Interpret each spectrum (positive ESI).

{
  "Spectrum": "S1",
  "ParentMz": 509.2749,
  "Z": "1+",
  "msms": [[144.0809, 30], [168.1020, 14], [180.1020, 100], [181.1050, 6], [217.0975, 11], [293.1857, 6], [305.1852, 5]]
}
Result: Unknown. It comes off at 3.9 min.

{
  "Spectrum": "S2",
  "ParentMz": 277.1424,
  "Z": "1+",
  "msms": [[55.0547, 17, "C4H7+"], [81.0701, 16, "C6H9+"], [93.0699, 15, "C7H9+"], [99.0441, 23, "C5H7O2+"], [151.0756, 16, "C9H11O2+"], [177.0914, 14, "C11H13O2+"], [179.0703, 52, "C10H11O3+"], [189.0906, 21, "C12H13O2+"], [203.1068, 23, "C13H15O2+"], [217.1227, 26, "C14H17O2+"], [231.1383, 75, "C15H19O2+"], [241.1222, 14, "C16H17O2+"], [259.1328, 100, "C16H19O3+"], [277.1434, 21, "C16H21O4+ (precursor)"]]
}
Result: The ion is C16H21O4+. Confidence 0.99. It comes off at 3.9 min.
Candidates, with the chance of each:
  CC(=CCC1=C(C)C(=O)C(C)=C(C)C1=O)CCC(=O)O as [M+H]+ 0.10
  Cc1c(C)c(O)c(C=CC2(C)CCC(=O)O2)c(C)c1O as [M+H]+ 0.05
  Tocopheronic acid, CC1=C(C)C(=O)C(CCC(C)(O)CCC(=O)O)=C(C)C1=O as [M+H-H2O]+ 0.04
  other 0.81

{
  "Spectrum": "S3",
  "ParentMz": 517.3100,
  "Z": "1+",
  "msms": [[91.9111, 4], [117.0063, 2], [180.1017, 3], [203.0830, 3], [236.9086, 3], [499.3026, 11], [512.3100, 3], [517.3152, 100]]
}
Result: Unassigned. It comes off at 3.9 min.

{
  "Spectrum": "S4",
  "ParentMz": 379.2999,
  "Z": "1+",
  "msms": [[81.0701, 23, "C6H9+"], [95.0855, 20, "C7H11+"], [107.0857, 11, "C8H11+"], [109.1013, 21, "C8H13+"], [121.1010, 10, "C9H13+"], [133.1020, 10, "C10H13+"], [157.1014, 68, "C12H13+"], [159.1172, 22, "C12H15+"], [185.1327, 10, "C14H17+"], [197.1324, 13, "C15H17+"], [199.1478, 21, "C15H19+"], [211.1492, 22, "C16H19+"], [225.1645, 9, "C17H21+"], [379.3003, 100, "C27H39O+ (precursor)"]]
}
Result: The ion is C27H39O+. Class: Steroids and steroid derivatives. Confidence 0.99. It comes off at 3.9 min.

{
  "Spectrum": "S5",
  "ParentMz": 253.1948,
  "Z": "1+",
  "msms": [[95.0857, 4, "C7H11+"], [105.0699, 5, "C8H9+"], [119.0863, 3, "C9H11+"], [121.1019, 3, "C9H13+"], [143.0857, 9, "C11H11+"], [145.1015, 6, "C11H13+"], [157.1013, 13, "C12H13+"], [169.1007, 4, "C13H13+"], [171.1170, 5, "C13H15+"], [183.1165, 11, "C14H15+"], [197.1323, 14, "C15H17+"], [211.1487, 9, "C16H19+"], [225.1638, 3, "C17H21+"], [253.1954, 100, "C19H25+ (precursor)"]]
}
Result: The ion is C19H25+. Confidence 1.00. It comes off at 4.0 min.

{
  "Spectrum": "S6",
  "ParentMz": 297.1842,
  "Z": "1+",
  "msms": [[119.0856, 12, "C9H11+"], [131.0856, 35, "C10H11+"], [133.1011, 15, "C10H13+"], [145.1013, 48, "C11H13+"], [157.1013, 14, "C12H13+"], [195.1169, 14, "C15H15+"], [209.1322, 13, "C16H17+"], [211.1483, 14, "C16H19+"], [223.1485, 9, "C17H19+"], [232.9281, 9], [251.1796, 34, "C19H23+"], [252.1862, 10], [269.1535, 8, "C18H21O2+"], [297.1849, 100, "C20H25O2+ (precursor)"]]
}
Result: The ion is C20H25O2+. Class: Prenol lipids. Confidence 1.00. It comes off at 4.0 min.

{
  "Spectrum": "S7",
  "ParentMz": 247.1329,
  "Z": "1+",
  "msms": [[99.0442, 48, "C5H7O2+"], [101.0599, 18, "C5H9O2+"], [119.0856, 18, "C9H11+"], [133.0649, 20, "C9H9O+"], [145.0649, 26, "C10H9O+"], [159.1171, 35, "C12H15+"], [169.1013, 16, "C13H13+"], [183.1169, 16, "C14H15+"], [185.0962, 31, "C13H13O+"], [187.1119, 72, "C13H15O+"], [201.1275, 57, "C14H17O+"], [211.1119, 16, "C15H15O+"], [229.1225, 100, "C15H17O2+"], [247.1329, 56, "C15H19O3+ (precursor)"]]
}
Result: The ion is C15H19O3+. Confidence 1.00. It comes off at 4.0 min.

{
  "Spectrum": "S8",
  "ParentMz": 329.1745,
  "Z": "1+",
  "msms": [[159.0805, 9], [161.0598, 7, "C10H9O2+"], [201.0910, 100, "C13H13O2+"], [202.0954, 7], [213.0914, 10, "C14H13O2+"], [227.1067, 11, "C15H15O2+"], [265.1582, 5, "C19H21O+"], [283.1699, 13, "C19H23O2+"], [329.1749, 49, "C20H25O4+ (precursor)"]]
}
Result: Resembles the [M+H]+ spectrum of 1,4a-dimethyl-9-oxo-7-propan-2-yl-3,4,10,10a-tetrahydro-2H-phenanthrene-1-carboxylic acid (CC(C)c1ccc2c(c1)C(=O)CC1C(C)(C(=O)O)CCCC21C, m/z 315.1955); the precursor differs by +O -H2. Ion C20H25O4+, neutral C20H24O4. Likely change: CH2 oxidized to a carbonyl. The link is tentative. It comes off at 4.0 min.

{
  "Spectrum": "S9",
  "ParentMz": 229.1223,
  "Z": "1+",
  "msms": [[81.0703, 9, "C6H9+"], [127.0754, 9, "C7H11O2+"], [145.0652, 15, "C10H9O+"], [159.0810, 9, "C11H11O+"], [159.1168, 11, "C12H15+"], [169.1015, 10, "C13H13+"], [172.0885, 12, "C12H12O+•"], [173.0962, 11, "C12H13O+"], [183.1167, 15, "C14H15+"], [185.0963, 56, "C13H13O+"], [187.1119, 46, "C13H15O+"], [201.1274, 31, "C14H17O+"], [211.1123, 14, "C15H15O+"], [229.1226, 100, "C15H17O2+ (precursor)"]]
}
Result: The ion is C15H17O2+. Confidence 1.00. It comes off at 4.0 min.

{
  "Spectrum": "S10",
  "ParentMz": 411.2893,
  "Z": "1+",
  "msms": [[81.0701, 25, "C6H9+"], [95.0855, 20, "C7H11+"], [107.0855, 14, "C8H11+"], [109.1013, 16, "C8H13+"], [113.0961, 11, "C7H13O+"], [131.0858, 14, "C10H11+"], [145.1014, 16, "C11H13+"], [157.1014, 57, "C12H13+"], [159.1171, 26, "C12H15+"], [183.1166, 14, "C14H15+"], [211.1481, 18, "C16H19+"], [253.1951, 15, "C19H25+"], [393.2822, 13], [411.2892, 100, "C27H39O3+ (precursor)"]]
}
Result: The ion is C27H39O3+. Class: Steroids and steroid derivatives. Confidence 1.00. It comes off at 4.0 min.

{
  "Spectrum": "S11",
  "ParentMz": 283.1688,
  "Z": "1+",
  "msms": [[81.0700, 9, "C6H9+"], [95.0857, 10, "C7H11+"], [131.0854, 12, "C10H11+"], [143.0859, 18, "C11H11+"], [157.1010, 5, "C12H13+"], [159.1168, 5, "C12H15+"], [181.1011, 10, "C14H13+"], [189.0911, 14, "C12H13O2+"], [195.1172, 11, "C15H15+"], [210.1405, 4, "C16H18+•"], [227.1078, 10, "C15H15O2+"], [237.1641, 44, "C18H21+"], [241.1226, 4, "C16H17O2+"], [283.1693, 100, "C19H23O2+ (precursor)"]]
}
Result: The ion is C19H23O2+. May be an in-source fragment. Confidence 0.90. It comes off at 4.0 min.

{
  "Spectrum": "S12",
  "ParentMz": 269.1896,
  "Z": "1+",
  "msms": [[81.0701, 6, "C6H9+"], [95.0856, 9, "C7H11+"], [131.0855, 6, "C10H11+"], [145.1015, 6, "C11H13+"], [171.1167, 6, "C13H15+"], [175.1127, 12, "C12H15O+"], [181.1013, 7, "C14H13+"], [189.1275, 7, "C13H17O+"], [195.1171, 9, "C15H15+"], [209.1329, 8, "C16H17+"], [211.1478, 6, "C16H19+"], [212.1151, 6], [251.1795, 22, "C19H23+"], [269.1902, 100, "C19H25O+ (precursor)"]]
}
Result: The ion is C19H25O+. Confidence 1.00. It comes off at 4.0 min.
Candidates, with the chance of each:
  CC12CCC(O)CC1=CCC1=C2CCC2(C)C(=O)CCC12 as [M+H-H2O]+ 0.14
  CC12CCC3C(C=CC4=CC=CCC43C)C1CCC2=O as [M+H]+ 0.13
  other 0.73

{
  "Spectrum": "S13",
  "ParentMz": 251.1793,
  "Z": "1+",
  "msms": [[56.9652, 6], [67.0547, 6, "C5H7+"], [81.0702, 15, "C6H9+"], [91.9129, 6], [95.0857, 20, "C7H11+"], [107.0857, 8, "C8H11+"], [119.0862, 5, "C9H11+"], [121.1011, 7, "C9H13+"], [143.0857, 7, "C11H11+"], [155.0858, 19, "C12H11+"], [169.1014, 18, "C13H13+"], [195.1169, 29, "C15H15+"], [209.1329, 21, "C16H17+"], [251.1801, 100, "C19H23+ (precursor)"]]
}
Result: The ion is C19H23+. Confidence 0.97. It comes off at 4.0 min.
Candidates, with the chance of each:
  CC12CCC3c4ccc(CO)cc4CCC3C1CCC2O as [M+H-2H2O]+ 0.15
  Cc1ccc2c(c1)CCC1C2=CCC2(C)C(O)CCC12 as [M+H-H2O]+ 0.07
  C=C1CCC2(C)CCC3(O)c4ccccc4CCC3C12 as [M+H-H2O]+ 0.05
  other 0.73

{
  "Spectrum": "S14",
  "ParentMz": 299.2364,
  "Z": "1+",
  "msms": [[95.0856, 10, "C7H11+"], [107.0856, 9, "C8H11+"], [109.1013, 12, "C8H13+"], [121.1013, 19, "C9H13+"], [135.1170, 14, "C10H15+"], [145.1012, 18, "C11H13+"], [147.1169, 16, "C11H15+"], [159.1168, 13, "C12H15+"], [161.1329, 10, "C12H17+"], [173.1327, 10, "C13H17+"], [185.1327, 11, "C14H17+"], [201.1642, 11, "C15H21+"], [281.2264, 59, "C21H29+"], [299.2370, 100, "C21H31O+ (precursor)"]]
}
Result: The ion is C21H31O+. Class: Steroids and steroid derivatives. Confidence 1.00. It comes off at 4.0 min.
Candidates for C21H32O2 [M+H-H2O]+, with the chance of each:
  5beta-pregnan-3,20-dione, CC(=O)C1CCC2C3CCC4CC(=O)CCC4(C)C3CCC12C 0.25
  C=C1CCC2C3CCC4CC(C)(O)CCC4(C=O)C3CCC12C 0.04
  other 0.71

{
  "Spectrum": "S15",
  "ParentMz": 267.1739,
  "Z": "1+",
  "msms": [[81.0703, 6, "C6H9+"], [95.0859, 10, "C7H11+"], [107.0860, 7, "C8H11+"], [169.1021, 10, "C13H13+"], [173.0975, 10], [183.1175, 10, "C14H15+"], [197.0972, 10, "C14H13O+"], [199.1120, 6, "C14H15O+"], [207.1172, 6, "C16H15+"], [209.1334, 18, "C16H17+"], [211.1120, 100, "C15H15O+"], [225.1286, 10, "C16H17O+"], [249.1651, 15], [267.1745, 75, "C19H23O+ (precursor)"]]
}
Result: The ion is C19H23O+. Confidence 0.99. It comes off at 4.0 min.

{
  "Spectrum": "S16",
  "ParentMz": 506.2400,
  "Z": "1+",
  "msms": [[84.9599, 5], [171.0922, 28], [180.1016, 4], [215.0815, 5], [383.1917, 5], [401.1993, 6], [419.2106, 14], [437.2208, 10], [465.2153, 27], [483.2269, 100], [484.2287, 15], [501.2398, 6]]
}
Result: Unknown. It comes off at 4.0 min.

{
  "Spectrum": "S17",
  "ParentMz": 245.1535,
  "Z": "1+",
  "msms": [[81.0701, 7, "C6H9+"], [149.0963, 74, "C10H13O+"], [171.1169, 9, "C13H15+"], [175.1117, 4, "C12H15O+"], [185.1325, 5, "C14H17+"], [188.1196, 5], [189.1276, 9, "C13H17O+"], [199.1479, 4, "C15H19+"], [201.1275, 100, "C14H17O+"], [202.1311, 8], [203.1433, 35, "C14H19O+"], [212.1194, 6], [227.1432, 40, "C16H19O+"], [245.1537, 98, "C16H21O2+ (precursor)"]]
}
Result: The ion is C16H21O2+. Class: Benzopyrans. Confidence 1.00. It comes off at 4.0 min.

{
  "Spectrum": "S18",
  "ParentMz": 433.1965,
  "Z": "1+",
  "msms": [[93.0699, 19, "C7H9+"], [95.0857, 28, "C7H11+"], [101.0235, 17, "C4H5O3+"], [109.1015, 20, "C8H13+"], [121.1015, 18, "C9H13+"], [148.0760, 17, "C9H10NO+"], [166.0864, 60, "C9H12NO2+"], [220.0969, 21, "C12H14NO3+"], [248.0919, 24, "C13H14NO4+"], [266.1032, 100, "C13H16NO5+"], [290.1020, 18, "C15H16NO5+"], [294.0968, 61, "C14H16NO6+"], [416.1701, 18, "C22H26NO7+"], [433.1983, 38, "C22H29N2O7+ (precursor)"]]
}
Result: The ion is C22H29N2O7+. Confidence 0.92. It comes off at 4.0 min.

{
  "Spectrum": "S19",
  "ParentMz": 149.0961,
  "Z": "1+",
  "msms": [[79.0545, 6, "C6H7+"], [81.0703, 2, "C6H9+"], [91.0544, 5, "C7H7+"], [93.0700, 23, "C7H9+"], [105.0702, 8, "C8H9+"], [107.0858, 9, "C8H11+"], [107.9501, 2], [119.0858, 2, "C9H11+"], [121.0289, 3], [121.0643, 2, "C8H9O+"], [121.1015, 23, "C9H13+"], [125.9612, 2], [131.0853, 2, "C10H11+"], [149.0964, 100, "C10H13O+ (precursor)"]]
}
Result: The ion is C10H13O+. Confidence 1.00. It comes off at 4.1 min.

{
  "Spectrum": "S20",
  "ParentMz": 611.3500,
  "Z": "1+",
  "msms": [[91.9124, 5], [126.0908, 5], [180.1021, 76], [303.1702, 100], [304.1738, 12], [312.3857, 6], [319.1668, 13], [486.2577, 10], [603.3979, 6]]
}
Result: No annotation. It comes off at 4.1 min.

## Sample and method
Sample origin: Rattus norvegicus
Acquired on: Q Exactive
Preparation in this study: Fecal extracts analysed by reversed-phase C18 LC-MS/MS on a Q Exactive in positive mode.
Run details: treatment: prebiotic diet; material: feces; setting: chronic disruption of rhythms
Title: ONR Primary - Rat - fecal
